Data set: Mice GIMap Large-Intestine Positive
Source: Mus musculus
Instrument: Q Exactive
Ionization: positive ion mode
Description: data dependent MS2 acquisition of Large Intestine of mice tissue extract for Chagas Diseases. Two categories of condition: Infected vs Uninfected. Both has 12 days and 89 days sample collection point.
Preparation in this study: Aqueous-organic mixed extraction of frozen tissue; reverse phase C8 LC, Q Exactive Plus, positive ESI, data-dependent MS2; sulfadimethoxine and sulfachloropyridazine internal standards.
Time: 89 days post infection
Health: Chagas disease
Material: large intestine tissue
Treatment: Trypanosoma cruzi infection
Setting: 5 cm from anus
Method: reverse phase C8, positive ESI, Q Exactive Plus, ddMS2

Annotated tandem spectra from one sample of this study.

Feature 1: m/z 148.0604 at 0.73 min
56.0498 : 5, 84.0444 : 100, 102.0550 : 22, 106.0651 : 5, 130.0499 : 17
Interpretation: glutamic acid, C5H9NO4, [M+H]+, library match (level 2). SMILES NC(CCC(=O)O)C(=O)O

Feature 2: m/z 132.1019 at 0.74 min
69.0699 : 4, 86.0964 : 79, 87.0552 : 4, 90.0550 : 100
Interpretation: Peaks explained: 90.0550 C3H8NO2+, 86.0964 C5H12N+. Composition C6H14NO2+; not identified further. Likely class: Carboxylic acids and derivatives. (p = 1.00)

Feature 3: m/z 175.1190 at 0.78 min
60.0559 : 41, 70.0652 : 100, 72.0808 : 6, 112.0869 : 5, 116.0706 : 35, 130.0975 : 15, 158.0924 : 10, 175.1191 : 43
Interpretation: Peaks explained: 116.0706 C5H10NO2+, 70.0652 C4H8N+. C6H14N4O2, seen as [M+H]+. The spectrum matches Arginine, N=C(N)NCCCC(N)C(=O)O (MSI level 2). (Organic acids and derivatives > Carboxylic acids and derivatives)

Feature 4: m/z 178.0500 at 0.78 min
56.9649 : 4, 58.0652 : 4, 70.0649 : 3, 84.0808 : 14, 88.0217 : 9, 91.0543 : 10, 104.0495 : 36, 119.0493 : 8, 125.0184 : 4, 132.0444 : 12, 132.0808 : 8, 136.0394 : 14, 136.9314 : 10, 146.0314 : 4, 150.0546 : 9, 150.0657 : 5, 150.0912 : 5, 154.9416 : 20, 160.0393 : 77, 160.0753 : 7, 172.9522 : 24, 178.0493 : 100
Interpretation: Main product ions: 160.0393 C9H6NO2+, 104.0495 C7H6N+. Composition C9H8NO3+; not identified further. (p = 0.92).
Ranked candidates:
N-Acetyl Mesalazine, CC(=O)Nc1ccc(O)c(C(=O)O)c1 as [M+H-H2O]+, p=0.23
2-hydroxy-1H-indole-3-carboxylic acid, O=C(O)c1c(O)[nH]c2ccccc12 as [M+H]+, p=0.04
Dermadin, [C-]#[N+]C1=CC2OC2(C=CC(=O)O)C1 as [M+H]+, p=0.03
not listed, p=0.70

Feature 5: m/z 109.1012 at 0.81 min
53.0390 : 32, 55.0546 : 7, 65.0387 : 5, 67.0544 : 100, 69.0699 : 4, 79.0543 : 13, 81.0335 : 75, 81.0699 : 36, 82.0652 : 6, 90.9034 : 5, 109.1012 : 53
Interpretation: Composition C8H13+; not identified further. (p = 1.00)

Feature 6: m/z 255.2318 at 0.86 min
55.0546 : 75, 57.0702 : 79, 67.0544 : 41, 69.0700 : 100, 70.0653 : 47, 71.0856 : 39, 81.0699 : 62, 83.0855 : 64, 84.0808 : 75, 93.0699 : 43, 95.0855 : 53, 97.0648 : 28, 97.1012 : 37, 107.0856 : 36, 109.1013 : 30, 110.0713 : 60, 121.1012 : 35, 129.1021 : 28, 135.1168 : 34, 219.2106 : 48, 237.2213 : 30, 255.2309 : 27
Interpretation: Neutral formula C16H32O3 ([M+H-H2O]+); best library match 16-hydroxypalmitic acid, SMILES O=C(O)CCCCCCCCCCCCCCCO. Chain, branch and double-bond positions are not determined. (Lipids and lipid-like molecules > Fatty Acyls)

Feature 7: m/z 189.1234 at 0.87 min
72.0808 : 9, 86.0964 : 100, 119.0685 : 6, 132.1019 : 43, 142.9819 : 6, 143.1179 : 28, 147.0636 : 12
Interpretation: Likely formula C8H16N2O3 ([M+H]+, ion C8H17N2O3+). Likely class: Carboxylic acids and derivatives. (p = 0.94).
Ranked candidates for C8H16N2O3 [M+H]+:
Gly-Ile, CCC(C)C(NC(=O)CN)C(=O)O, p=0.15
Gly-Leu, CC(C)CC(NC(=O)CN)C(=O)O, p=0.12
not listed, p=0.73

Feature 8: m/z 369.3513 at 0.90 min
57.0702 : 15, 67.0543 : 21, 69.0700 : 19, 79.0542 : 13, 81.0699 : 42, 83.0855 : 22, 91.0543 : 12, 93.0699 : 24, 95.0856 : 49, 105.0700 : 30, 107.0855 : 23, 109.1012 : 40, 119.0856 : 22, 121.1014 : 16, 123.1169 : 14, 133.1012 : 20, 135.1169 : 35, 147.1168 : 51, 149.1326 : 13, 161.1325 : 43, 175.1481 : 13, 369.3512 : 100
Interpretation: Fragment formulas: 161.1325 C12H17+, 147.1168 C11H15+, 95.0856 C7H11+. Precursor ion composition C27H45+; no structure assigned.

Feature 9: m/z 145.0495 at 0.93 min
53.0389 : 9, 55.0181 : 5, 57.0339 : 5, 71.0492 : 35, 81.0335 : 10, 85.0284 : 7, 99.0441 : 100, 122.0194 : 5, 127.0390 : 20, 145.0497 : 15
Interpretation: Assigned ions: 127.0390 C6H7O3+, 99.0441 C5H7O2+, 71.0492 C4H7O+. Composition C6H9O4+; not identified further. (p = 1.00)

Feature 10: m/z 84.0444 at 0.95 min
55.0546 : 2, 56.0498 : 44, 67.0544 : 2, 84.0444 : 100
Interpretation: Composition C4H6NO+; not identified further. Possibly formed in the source. (p = 0.99)

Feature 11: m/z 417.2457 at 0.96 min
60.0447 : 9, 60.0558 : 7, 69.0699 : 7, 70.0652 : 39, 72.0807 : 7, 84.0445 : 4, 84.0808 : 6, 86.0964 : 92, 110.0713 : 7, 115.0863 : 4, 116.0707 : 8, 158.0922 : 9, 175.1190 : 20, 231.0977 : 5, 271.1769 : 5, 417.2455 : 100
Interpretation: Main product ions: 175.1190 C6H15N4O2+, 158.0922 C6H12N3O2+, 116.0707 C5H10NO2+, 86.0964 C5H12N+, 70.0652 C4H8N+, 60.0447 C2H6NO+. Likely formula C17H32N6O6 ([M+H]+, ion C17H33N6O6+). Likely class: Polypeptides. (p = 0.99)

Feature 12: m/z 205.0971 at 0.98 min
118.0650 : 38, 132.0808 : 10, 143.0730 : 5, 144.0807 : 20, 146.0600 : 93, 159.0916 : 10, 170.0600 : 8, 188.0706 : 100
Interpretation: Level 2: Tryptophan | C11H12N2O2 | [M+H]+ | NC(Cc1c[nH]c2ccccc12)C(=O)O. Class: Indoles and derivatives.

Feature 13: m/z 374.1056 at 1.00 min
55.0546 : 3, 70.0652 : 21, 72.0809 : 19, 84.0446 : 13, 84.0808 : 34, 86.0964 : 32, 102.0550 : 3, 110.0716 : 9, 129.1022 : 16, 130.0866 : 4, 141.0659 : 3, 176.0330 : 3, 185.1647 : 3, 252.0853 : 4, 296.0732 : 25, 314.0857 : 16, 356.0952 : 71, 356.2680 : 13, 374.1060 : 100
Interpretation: Fragment formulas: 356.0952 C13H19NNaO9+, 84.0808 C5H10N+. Likely formula C13H21NO10 ([M+Na]+, ion C13H21NNaO10+). (p = 0.97).
Ranked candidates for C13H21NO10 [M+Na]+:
N-Acetyl-9-O-acetylneuraminic acid, CC(=O)NC1C(O)CC(O)(C(=O)O)OC1C(O)C(O)COC(C)=O, p=0.16
CC(=O)NC1C(OC(C)=O)CC(O)(C(=O)O)OC1C(O)C(O)CO, p=0.14
7-O-Acetyl-N-acetylneuraminic acid, CC(=O)NC1C(O)CC(O)(C(=O)O)OC1C(OC(C)=O)C(O)CO, p=0.07
CC(=O)NC1C(O)CC(O)(C(=O)O)OC1C(O)C(CO)OC(C)=O, p=0.04
not listed, p=0.59

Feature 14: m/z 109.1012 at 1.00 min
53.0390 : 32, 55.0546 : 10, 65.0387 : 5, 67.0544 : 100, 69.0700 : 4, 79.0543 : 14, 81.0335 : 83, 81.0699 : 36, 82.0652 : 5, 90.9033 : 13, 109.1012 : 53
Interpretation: Peaks explained: 81.0699 C6H9+, 67.0544 C5H7+, 53.0390 C4H5+. Composition C8H13+; not identified further. Possibly formed in the source. (p = 1.00)

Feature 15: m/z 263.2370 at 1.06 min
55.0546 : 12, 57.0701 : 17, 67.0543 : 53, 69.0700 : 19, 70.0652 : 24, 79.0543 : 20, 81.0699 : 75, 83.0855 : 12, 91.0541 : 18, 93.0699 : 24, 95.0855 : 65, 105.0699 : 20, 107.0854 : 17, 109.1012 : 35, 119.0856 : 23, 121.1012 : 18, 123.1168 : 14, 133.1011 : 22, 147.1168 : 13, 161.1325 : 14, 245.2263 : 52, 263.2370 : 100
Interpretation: Peaks explained: 119.0856 C9H11+, 109.1012 C8H13+, 95.0855 C7H11+, 93.0699 C7H9+, 81.0699 C6H9+, 67.0543 C5H7+. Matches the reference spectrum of FA 18:2: C18H32O2, ion [M+H-H2O]+. The chain is known only by its carbons and double bonds.

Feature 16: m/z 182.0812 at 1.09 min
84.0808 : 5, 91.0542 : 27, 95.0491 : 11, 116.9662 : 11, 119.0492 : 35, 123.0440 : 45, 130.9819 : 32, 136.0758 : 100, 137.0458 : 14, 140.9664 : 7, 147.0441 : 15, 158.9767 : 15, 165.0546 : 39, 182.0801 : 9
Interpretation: Main product ions: 136.0758 C8H10NO+, 123.0440 C7H7O2+. Composition C9H12NO3+; not identified further. Likely class: Carboxylic acids and derivatives. (p = 1.00)

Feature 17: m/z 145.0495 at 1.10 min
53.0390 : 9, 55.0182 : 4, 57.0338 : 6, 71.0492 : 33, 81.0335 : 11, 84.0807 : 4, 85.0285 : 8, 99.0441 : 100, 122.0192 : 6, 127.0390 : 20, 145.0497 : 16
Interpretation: Composition C6H9O4+; not identified further. (p = 1.00)

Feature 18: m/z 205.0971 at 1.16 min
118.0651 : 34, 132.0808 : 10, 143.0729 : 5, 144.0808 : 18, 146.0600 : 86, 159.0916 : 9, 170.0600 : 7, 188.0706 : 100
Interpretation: Fragments: 188.0706 C11H10NO2+, 146.0600 C9H8NO+, 118.0651 C8H8N+. Putatively Tryptophan (C11H12N2O2, [M+H]+): NC(Cc1c[nH]c2ccccc12)C(=O)O

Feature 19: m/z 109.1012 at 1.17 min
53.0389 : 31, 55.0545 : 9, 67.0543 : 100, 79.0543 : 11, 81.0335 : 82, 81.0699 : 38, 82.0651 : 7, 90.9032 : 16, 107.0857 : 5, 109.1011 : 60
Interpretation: Composition C8H13+; not identified further. Possibly formed in the source. (p = 1.00)

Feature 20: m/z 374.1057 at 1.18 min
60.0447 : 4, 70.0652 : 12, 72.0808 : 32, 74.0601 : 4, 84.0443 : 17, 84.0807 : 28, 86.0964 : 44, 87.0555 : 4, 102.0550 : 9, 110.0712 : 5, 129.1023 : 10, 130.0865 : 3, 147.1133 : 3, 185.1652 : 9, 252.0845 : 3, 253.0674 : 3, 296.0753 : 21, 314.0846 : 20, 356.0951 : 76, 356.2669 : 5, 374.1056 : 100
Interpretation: Assigned ions: 356.0951 C13H19NNaO9+, 86.0964 C5H12N+, 72.0808 C4H10N+. Likely formula C13H21NO10 ([M+Na]+, ion C13H21NNaO10+). (p = 0.97).
Ranked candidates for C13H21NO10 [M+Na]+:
N-Acetyl-9-O-acetylneuraminic acid, CC(=O)NC1C(O)CC(O)(C(=O)O)OC1C(O)C(O)COC(C)=O, p=0.16
CC(=O)NC1C(OC(C)=O)CC(O)(C(=O)O)OC1C(O)C(O)CO, p=0.14
7-O-Acetyl-N-acetylneuraminic acid, CC(=O)NC1C(O)CC(O)(C(=O)O)OC1C(OC(C)=O)C(O)CO, p=0.07
CC(=O)NC1C(O)CC(O)(C(=O)O)OC1C(O)C(CO)OC(C)=O, p=0.04
not listed, p=0.59
